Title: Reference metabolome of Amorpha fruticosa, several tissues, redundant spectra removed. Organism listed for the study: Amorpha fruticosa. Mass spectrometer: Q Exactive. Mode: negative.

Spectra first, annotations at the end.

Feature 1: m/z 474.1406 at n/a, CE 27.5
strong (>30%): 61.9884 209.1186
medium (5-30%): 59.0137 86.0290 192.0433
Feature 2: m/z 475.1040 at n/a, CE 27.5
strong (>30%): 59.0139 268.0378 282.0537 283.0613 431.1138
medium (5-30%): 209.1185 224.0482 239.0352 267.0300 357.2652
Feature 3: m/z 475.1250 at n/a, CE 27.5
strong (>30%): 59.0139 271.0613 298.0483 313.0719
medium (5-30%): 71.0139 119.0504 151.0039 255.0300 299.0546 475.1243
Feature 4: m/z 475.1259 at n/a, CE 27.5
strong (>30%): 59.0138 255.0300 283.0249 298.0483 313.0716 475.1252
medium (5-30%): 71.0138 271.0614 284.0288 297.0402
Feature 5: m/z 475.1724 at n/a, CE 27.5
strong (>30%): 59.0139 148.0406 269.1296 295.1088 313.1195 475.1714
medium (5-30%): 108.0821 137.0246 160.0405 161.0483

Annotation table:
1 (474.1406): The ion is best explained as C23H24NO10-.
Peak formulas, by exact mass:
- 59.0137: C2H3O2-
- 209.1186: C12H17O3-
2 (475.1040): Likely formula C26H20O9 ([M-H]-, ion C26H19O9-).
Peak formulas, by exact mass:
- 59.0139: C2H3O2-
- 224.0482: C14H8O3-•
- 268.0378: C15H8O5-•
- 282.0537: C16H10O5-•
- 283.0613: C16H11O5- loss of C10H8O4
- 431.1138: C25H19O7- loss of CO2
3 (475.1250): Likely formula C23H24O11 ([M-H]-, ion C23H23O11-). (p = 0.96).
Peak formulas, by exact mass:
- 59.0139: C2H3O2-
- 71.0139: C3H3O2-
- 119.0504: C8H7O-
- 271.0613: C15H11O5-
- 298.0483: C16H10O6-•
- 313.0719: C17H13O6- loss of C6H10O5
- 475.1243: C23H23O11- (precursor)
4 (475.1259): Tentative: linaroside (C23H24O11, [M-H]-), COc1ccc(-c2cc(=O)c3c(O)c(OC)c(OC4OC(CO)C(O)C(O)C4O)cc3o2)cc1, or a close isomer. (Phenylpropanoids and polyketides > Flavonoids).
Peak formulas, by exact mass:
- 297.0402: C16H9O6- loss of C7H14O5
- 298.0483: C16H10O6-•
- 313.0716: C17H13O6- loss of C6H10O5
- 475.1252: C23H23O11- (precursor)
5 (475.1724): The ion is C23H27N2O9-.
Peak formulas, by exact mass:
- 59.0139: C2H3O2-
- 108.0821: C7H10N-
- 137.0246: C7H5O3-
- 148.0406: C8H6NO2-
- 160.0405: C9H6NO2-
- 161.0483: C9H7NO2-•
- 269.1296: C16H17N2O2-
- 295.1088: C17H15N2O3- loss of C6H12O6
- 313.1195: C17H17N2O4- loss of C6H10O5
- 475.1714: C23H27N2O9- (precursor)
